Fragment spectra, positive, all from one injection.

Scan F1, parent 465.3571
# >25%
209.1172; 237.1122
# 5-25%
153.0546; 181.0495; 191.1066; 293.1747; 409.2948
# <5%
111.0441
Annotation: Ion C28H49O5+; neutral C28H48O5, RDBE 5; structure open. tR 7.2 min.
Assigned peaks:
  m/z 409.2948 C24H41O5+ (C4H8 lost)
  m/z 293.1747 C17H25O4+ (C11H24O lost)
  m/z 237.1122 C13H17O4+
  m/z 209.1172 C12H17O3+
  m/z 191.1066 C12H15O2+
  m/z 181.0495 C9H9O4+
  m/z 153.0546 C8H9O3+
  m/z 111.0441 C6H7O2+

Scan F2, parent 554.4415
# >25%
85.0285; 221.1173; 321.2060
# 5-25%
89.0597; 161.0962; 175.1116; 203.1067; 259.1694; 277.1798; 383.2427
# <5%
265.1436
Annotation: C32H60NO6+; most likely C32H56O6 as [M+NH4]+. No structure assigned. tR 7.2 min.
Assigned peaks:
  m/z 383.2427 C21H35O6+ (C11H25N lost)
  m/z 277.1798 C17H25O3+
  m/z 265.1436 C15H21O4+
  m/z 259.1694 C17H23O2+
  m/z 221.1173 C13H17O3+
  m/z 203.1067 C13H15O2+
  m/z 175.1116 C12H15O+
  m/z 161.0962 C11H13O+
  m/z 85.0285 C4H5O2+

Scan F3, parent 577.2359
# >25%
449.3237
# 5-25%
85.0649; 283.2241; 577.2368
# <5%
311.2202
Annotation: Unknown. tR 7.3 min.

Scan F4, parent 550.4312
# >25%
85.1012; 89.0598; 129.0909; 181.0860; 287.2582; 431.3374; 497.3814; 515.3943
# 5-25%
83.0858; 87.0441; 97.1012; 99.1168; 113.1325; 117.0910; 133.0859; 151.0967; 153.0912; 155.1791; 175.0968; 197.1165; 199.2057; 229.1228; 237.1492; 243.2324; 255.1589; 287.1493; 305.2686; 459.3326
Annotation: C29H60NO8+; most likely C29H56O8 as [M+NH4]+. No structure assigned. tR 7.3 min.
Assigned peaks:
  m/z 515.3943 C29H55O7+ (H2O + NH3 lost)
  m/z 431.3374 C24H47O6+ (C5H13NO2 lost)
  m/z 305.2686 C17H37O4+
  m/z 287.2582 C17H35O3+
  m/z 287.1493 C14H23O6+
  m/z 255.1589 C14H23O4+
  m/z 243.2324 C15H31O2+
  m/z 237.1492 C14H21O3+
  m/z 229.1228 C15H17O2+
  m/z 199.2057 C13H27O+
  m/z 197.1165 C11H17O3+
  m/z 181.0860 C10H13O3+
  m/z 175.0968 C8H15O4+
  m/z 155.1791 C11H23+
  m/z 153.0912 C9H13O2+
  m/z 151.0967 C6H15O4+
  m/z 129.0909 C7H13O2+
  m/z 117.0910 C6H13O2+
  m/z 113.1325 C8H17+
  m/z 99.1168 C7H15+
  m/z 97.1012 C7H13+
  m/z 87.0441 C4H7O2+
  m/z 85.1012 C6H13+
  m/z 83.0858 C6H11+

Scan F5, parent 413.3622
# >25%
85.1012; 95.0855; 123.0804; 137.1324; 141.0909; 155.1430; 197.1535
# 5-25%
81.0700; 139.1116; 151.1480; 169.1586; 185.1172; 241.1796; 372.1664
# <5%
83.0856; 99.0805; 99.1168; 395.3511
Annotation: C25H49O4+; most likely C25H48O4 as [M+H]+. No structure assigned. tR 7.3 min.
Assigned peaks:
  m/z 395.3511 C25H47O3+ (H2O lost)
  m/z 241.1796 C14H25O3+ (C11H24O lost)
  m/z 197.1535 C12H21O2+
  m/z 185.1172 C10H17O3+
  m/z 169.1586 C11H21O+
  m/z 155.1430 C10H19O+
  m/z 151.1480 C11H19+
  m/z 141.0909 C8H13O2+
  m/z 139.1116 C9H15O+
  m/z 137.1324 C10H17+
  m/z 123.0804 C8H11O+
  m/z 99.1168 C7H15+
  m/z 99.0805 C6H11O+
  m/z 95.0855 C7H11+
  m/z 85.1012 C6H13+
  m/z 83.0856 C6H11+
  m/z 81.0700 C6H9+

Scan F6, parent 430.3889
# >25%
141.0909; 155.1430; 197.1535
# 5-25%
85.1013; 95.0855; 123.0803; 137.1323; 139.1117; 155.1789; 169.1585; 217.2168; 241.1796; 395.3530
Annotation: The ion is C25H52NO4+. tR 7.3 min.
Assigned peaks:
  m/z 395.3530 C25H47O3+ (H2O + NH3 lost)
  m/z 217.2168 C13H29O2+
  m/z 197.1535 C12H21O2+
  m/z 169.1585 C11H21O+
  m/z 155.1789 C11H23+
  m/z 155.1430 C10H19O+
  m/z 141.0909 C8H13O2+
  m/z 139.1117 C9H15O+
  m/z 137.1323 C10H17+
  m/z 123.0803 C8H11O+
  m/z 95.0855 C7H11+
  m/z 85.1013 C6H13+

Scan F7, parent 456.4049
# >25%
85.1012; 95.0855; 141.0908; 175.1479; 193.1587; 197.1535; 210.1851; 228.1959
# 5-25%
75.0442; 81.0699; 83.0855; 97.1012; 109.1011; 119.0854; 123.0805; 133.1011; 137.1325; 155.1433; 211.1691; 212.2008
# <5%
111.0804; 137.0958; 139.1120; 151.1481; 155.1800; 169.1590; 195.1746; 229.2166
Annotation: Tentative composition C27H54NO4+. tR 7.3 min.
Assigned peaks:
  m/z 229.2166 C14H29O2+
  m/z 228.1959 C13H26NO2+
  m/z 212.2008 C13H26NO+
  m/z 211.1691 C13H23O2+
  m/z 210.1851 C13H24NO+
  m/z 197.1535 C12H21O2+
  m/z 195.1746 C13H23O+
  m/z 193.1587 C13H21O+
  m/z 175.1479 C13H19+
  m/z 169.1590 C11H21O+
  m/z 155.1800 C11H23+
  m/z 155.1433 C10H19O+
  m/z 151.1481 C11H19+
  m/z 141.0908 C8H13O2+
  m/z 139.1120 C9H15O+
  m/z 137.1325 C10H17+
  m/z 137.0958 C9H13O+
  m/z 133.1011 C10H13+
  m/z 123.0805 C8H11O+
  m/z 119.0854 C9H11+
  m/z 111.0804 C7H11O+
  m/z 109.1011 C8H13+
  m/z 97.1012 C7H13+
  m/z 95.0855 C7H11+
  m/z 85.1012 C6H13+
  m/z 83.0855 C6H11+
  m/z 81.0699 C6H9+
  m/z 75.0442 C3H7O2+

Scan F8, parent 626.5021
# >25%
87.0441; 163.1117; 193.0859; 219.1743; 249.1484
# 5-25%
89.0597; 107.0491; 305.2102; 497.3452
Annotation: C36H68NO7+; most likely C36H64O7 as [M+NH4]+. No structure assigned. tR 7.4 min.
Assigned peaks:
  m/z 497.3452 C28H49O7+ (C8H19N lost)
  m/z 305.2102 C19H29O3+
  m/z 249.1484 C15H21O3+
  m/z 219.1743 C15H23O+
  m/z 193.0859 C11H13O3+
  m/z 163.1117 C11H15O+
  m/z 107.0491 C7H7O+
  m/z 87.0441 C4H7O2+
Chance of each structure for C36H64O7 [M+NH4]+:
  CCCCCCCCCCCOCCOCCOCCOCCOC(=O)CCc1cc(C(C)(C)C)c(O)c(C(C)(C)C)c1 (in silico): 0.15
  other: 0.85

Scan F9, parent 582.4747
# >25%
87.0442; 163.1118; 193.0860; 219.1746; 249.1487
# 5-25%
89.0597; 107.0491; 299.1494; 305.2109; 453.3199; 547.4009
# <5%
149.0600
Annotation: C34H64NO6+; most likely C34H60O6 as [M+NH4]+. No structure assigned. tR 7.4 min.
Assigned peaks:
  m/z 453.3199 C26H45O6+ (C8H19N lost)
  m/z 305.2109 C19H29O3+
  m/z 299.1494 C15H23O6+
  m/z 249.1487 C15H21O3+
  m/z 219.1746 C15H23O+
  m/z 193.0860 C11H13O3+
  m/z 163.1118 C11H15O+
  m/z 149.0600 C9H9O2+
  m/z 107.0491 C7H7O+
  m/z 87.0442 C4H7O2+
Chance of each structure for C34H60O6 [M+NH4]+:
  CCCCCCCCCCCOCCOCCOCCOC(=O)CCc1cc(C(C)(C)C)c(O)c(C(C)(C)C)c1 (in silico): 0.15
  other: 0.85

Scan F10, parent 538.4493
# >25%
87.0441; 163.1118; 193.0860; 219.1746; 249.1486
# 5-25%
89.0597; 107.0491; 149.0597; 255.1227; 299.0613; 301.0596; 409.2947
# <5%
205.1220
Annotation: C32H60NO5+; most likely C32H56O5 as [M+NH4]+. No structure assigned. tR 7.5 min.
Assigned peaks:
  m/z 409.2947 C24H41O5+ (C8H19N lost)
  m/z 255.1227 C13H19O5+
  m/z 249.1486 C15H21O3+
  m/z 219.1746 C15H23O+
  m/z 205.1220 C13H17O2+
  m/z 193.0860 C11H13O3+
  m/z 163.1118 C11H15O+
  m/z 149.0597 C9H9O2+
  m/z 107.0491 C7H7O+
  m/z 87.0441 C4H7O2+
Chance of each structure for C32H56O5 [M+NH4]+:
  CCCCCCCCCCCOCCOCCOC(=O)CCc1cc(C(C)(C)C)c(O)c(C(C)(C)C)c1 (in silico): 0.17
  other: 0.83

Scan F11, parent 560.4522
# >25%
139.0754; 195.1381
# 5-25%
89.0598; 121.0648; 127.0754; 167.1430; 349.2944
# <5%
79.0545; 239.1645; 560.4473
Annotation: Tentative composition C31H62NO7+. tR 7.6 min.
Assigned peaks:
  m/z 560.4473 C31H62NO7+ (precursor)
  m/z 349.2944 C19H41O5+
  m/z 239.1645 C14H23O3+
  m/z 195.1381 C12H19O2+
  m/z 167.1430 C11H19O+
  m/z 139.0754 C8H11O2+
  m/z 127.0754 C7H11O2+
  m/z 121.0648 C8H9O+
  m/z 79.0545 C6H7+

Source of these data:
Source given for the study: environmental samples
Instrument: Q Exactive
Sample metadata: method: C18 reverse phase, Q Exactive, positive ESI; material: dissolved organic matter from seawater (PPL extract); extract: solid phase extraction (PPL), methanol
Title: Lab ETNP 2017 and 2018
Accession: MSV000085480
